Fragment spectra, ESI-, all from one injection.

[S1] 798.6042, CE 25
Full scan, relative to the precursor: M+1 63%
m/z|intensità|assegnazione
140.011|3|
168.042|3|
279.233|100|C18H31O2-
281.248|4|C18H33O2-
301.210|4|
335.296|5|C22H39O2-
339.326|42|C22H43O2-
536.372|4|C27H55NO7P-
798.608|44|precursor
Assignment: phosphatidylethanolamine; PE 18:2_22:0; C45H86NO8P; [M-H]-. tR 12.6 min.

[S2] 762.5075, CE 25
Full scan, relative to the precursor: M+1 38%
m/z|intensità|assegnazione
140.011|7|C2H7NO4P-
177.164|4|C13H21-
196.037|4|
229.195|6|
255.232|87|C16H31O2-
283.243|45|C21H31-
301.207|5|
327.233|100|C22H31O2-
452.280|16|C28H38NO4-
762.507|45|precursor
Assignment: Head-group and chain ions give phosphatidylethanolamine: PE 16:0_22:6, C43H74NO8P, [M-H]-. tR 12.6 min.

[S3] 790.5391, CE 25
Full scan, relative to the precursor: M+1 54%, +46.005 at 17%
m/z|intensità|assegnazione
140.011|5|C2H7NO4P-
255.232|15|C16H31O2-
283.238|15|
283.264|44|C18H35O2-
301.223|11|
327.233|100|C22H31O2-
462.297|6|C23H45NO6P-
480.309|17|C23H47NO7P-
717.056|5|
790.533|45|precursor
Assignment: Fragments are those of a phosphatidylethanolamine. Mass fits PE 18:0_22:6, C45H78NO8P, as [M-H]-. Chain lengths come from the fragments; sn-positions and double-bond positions are open. tR 12.6 min.

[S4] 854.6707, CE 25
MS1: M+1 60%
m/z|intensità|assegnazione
89.023|16|
101.024|18|C4H5O3-
119.034|14|C4H7O4-
283.264|42|C18H35O2-
301.227|18|
303.233|100|C20H31O2-
646.614|59|C42H80NO3-
786.657|15|
794.572|62|
808.669|81|C48H90NO8-
Assignment: The ion is C49H92NO10-. tR 12.6 min.

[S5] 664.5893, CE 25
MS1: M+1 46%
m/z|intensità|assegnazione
261.222|4|
364.360|12|
380.351|4|
588.574|6|
618.583|100|C40H76NO3-
Assignment: The ion is C41H78NO5-. Class: Fatty Acyls. tR 12.6 min.

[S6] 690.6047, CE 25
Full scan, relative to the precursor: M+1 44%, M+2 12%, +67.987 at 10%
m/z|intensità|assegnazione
388.358|11|C26H46NO-
390.374|8|C26H48NO-
614.590|7|
644.599|100|C42H78NO3-
Assignment: The ion is C43H80NO5-. tR 12.6 min.

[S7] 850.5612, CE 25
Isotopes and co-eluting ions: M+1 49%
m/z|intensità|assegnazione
168.042|5|C4H11NO4P-
255.232|53|C16H31O2-
283.242|28|C21H31-
301.195|5|C23H25-
301.237|8|C17H33O4-
303.232|6|C20H31O2-
327.232|85|C22H31O2-
480.310|17|
790.537|100|C45H77NO8P-
790.672|8|
Assignment: Head-group and chain ions give phosphatidylcholine: PC 16:0_22:6, C46H80NO8P, [M+HCOO]-. Chain lengths come from the fragments; sn-positions and double-bond positions are open. tR 12.6 min.

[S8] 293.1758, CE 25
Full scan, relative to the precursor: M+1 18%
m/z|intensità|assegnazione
193.159|11|C13H21O-
220.146|18|C14H20O2-•
221.154|71|C14H21O2-
236.105|100|C13H16O4-•
249.187|6|C16H25O2-
293.177|40|precursor
Assignment: The ion is C17H25O4-. tR 12.7 min.

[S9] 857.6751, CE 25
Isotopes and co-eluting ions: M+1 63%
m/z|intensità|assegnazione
168.042|9|C4H11NO4P-
649.633|5|
797.654|100|C46H90N2O6P-
811.688|6|
Assignment: Lipid: SM 42:2;O2 (C47H93N2O6P, [M+HCOO]-). tR 12.7 min.

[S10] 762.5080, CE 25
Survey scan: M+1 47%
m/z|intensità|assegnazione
112.985|5|
140.011|6|C2H7NO4P-
196.037|6|C5H11NO5P-
229.196|4|C17H25-
255.233|84|C16H31O2-
283.243|43|C21H31-
301.210|7|
327.232|100|C22H31O2-
452.278|24|C21H43NO7P-
762.508|53|precursor
Assignment: PE 16:0_22:6, C43H74NO8P, [M-H]-; phosphatidylethanolamine by its class-specific fragments. tR 12.7 min.

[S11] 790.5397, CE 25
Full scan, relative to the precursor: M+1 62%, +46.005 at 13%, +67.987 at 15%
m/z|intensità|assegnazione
140.011|5|C2H7NO4P-
196.037|6|C5H11NO5P-
255.233|16|C16H31O2-
283.236|15|
283.270|59|
301.223|12|
327.233|100|C22H31O2-
480.311|19|C30H42NO4-
555.458|5|
790.537|56|precursor
Assignment: Ion C45H77NO8P-, likely [M-H]- of C45H78NO8P; structure open. Class: Glycerophospholipids. tR 12.7 min.

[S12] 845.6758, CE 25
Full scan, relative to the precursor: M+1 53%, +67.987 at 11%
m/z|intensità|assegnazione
168.042|10|C4H11NO4P-
785.654|100|C45H90N2O6P-
Assignment: Ion C47H94N2O8P-, likely [M+HCOO]- of C46H93N2O6P; structure open. Class: Sphingolipids. tR 12.7 min.

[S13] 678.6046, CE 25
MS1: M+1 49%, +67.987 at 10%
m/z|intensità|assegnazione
249.221|3|
376.358|5|C25H46NO-
390.374|10|C26H48NO-
600.572|3|
602.589|6|C40H76NO2-
632.599|100|C41H78NO3-
Assignment: The ion is C42H80NO5-. Class: Sphingolipids. tR 12.7 min.

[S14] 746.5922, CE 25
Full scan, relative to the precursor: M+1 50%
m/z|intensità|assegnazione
112.985|100|C2H2NaO4-
Assignment: The ion is C43H81NNaO7-. This ion alone may not settle the call. tR 12.7 min.

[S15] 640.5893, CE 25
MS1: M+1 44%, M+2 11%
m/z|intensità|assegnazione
267.233|8|C17H31O2-
268.236|9|
269.242|6|
301.217|11|C20H29O2-
383.372|11|
384.375|11|
395.373|8|
396.374|5|
594.584|100|C38H76NO3-
604.595|5|
Assignment: The ion is C39H78NO5-. Class: Sphingolipids. tR 12.7 min.

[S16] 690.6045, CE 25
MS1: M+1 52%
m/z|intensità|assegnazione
301.222|6|
388.358|7|C26H46NO-
390.376|5|
612.574|4|
614.585|6|
644.599|100|C42H78NO3-
672.614|5|
Assignment: The ion is C43H80NO5-. tR 12.7 min.

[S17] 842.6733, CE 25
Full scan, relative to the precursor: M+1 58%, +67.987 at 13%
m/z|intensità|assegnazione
89.023|16|C3H5O3-
101.023|19|C4H5O3-
113.023|9|
119.034|12|
161.044|5|C6H9O5-
179.055|6|C6H11O6-
208.064|6|
353.341|4|
634.615|72|C41H80NO3-
796.667|100|C47H90NO8-
Assignment: The ion is C48H92NO10-. tR 12.7 min.

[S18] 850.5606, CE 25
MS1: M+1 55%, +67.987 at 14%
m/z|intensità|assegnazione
168.043|6|C4H11NO4P-
255.232|68|C16H31O2-
283.242|34|
301.209|8|
303.232|9|C20H31O2-
305.248|13|C20H33O2-
327.233|100|C22H31O2-
387.328|6|
480.309|16|C23H47NO7P-
790.539|84|C45H77NO8P-
Assignment: Lipid: PC 16:0_22:6 (C46H80NO8P, [M+HCOO]-). Double-bond positions are not determined. tR 12.7 min.

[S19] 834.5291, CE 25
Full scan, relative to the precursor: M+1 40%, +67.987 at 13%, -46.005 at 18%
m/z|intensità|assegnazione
152.995|35|C3H6O5P-
283.265|100|C18H35O2-
301.227|23|
303.233|64|C20H31O2-
327.233|16|C22H31O2-
419.258|63|
437.267|25|C21H42O7P-
747.498|64|C43H72O8P-
766.541|36|
774.653|65|
Assignment: Fragments are those of a phosphatidylserine. Mass fits PS 18:0_22:6, C46H78NO10P, as [M-H]-. Chain lengths come from the fragments; sn-positions and double-bond positions are open. tR 12.7 min.

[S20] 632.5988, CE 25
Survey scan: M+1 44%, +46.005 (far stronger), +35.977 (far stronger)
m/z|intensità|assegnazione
223.206|9|C15H27O-
249.222|8|C17H29O-
347.332|7|C24H43O-
364.358|7|C24H46NO-
365.342|6|C24H45O2-
376.358|13|C25H46NO-
390.374|33|C26H48NO-
600.573|8|C40H74NO2-
602.589|14|C40H76NO2-
632.599|100|precursor
Assignment: The ion is C41H78NO3-. Class: Sphingolipids. tR 12.8 min.

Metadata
Sample origin: Mus musculus
Instrument: Thermo Q Exactive Plus Orbitrap
Study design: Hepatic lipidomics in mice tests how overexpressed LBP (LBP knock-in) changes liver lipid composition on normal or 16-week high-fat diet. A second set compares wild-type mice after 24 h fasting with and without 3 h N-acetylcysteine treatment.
Material: liver
Treatment: 24 h fasting, no NAC
Genotype: wild type
Method: negative mode, reversed phase C18
This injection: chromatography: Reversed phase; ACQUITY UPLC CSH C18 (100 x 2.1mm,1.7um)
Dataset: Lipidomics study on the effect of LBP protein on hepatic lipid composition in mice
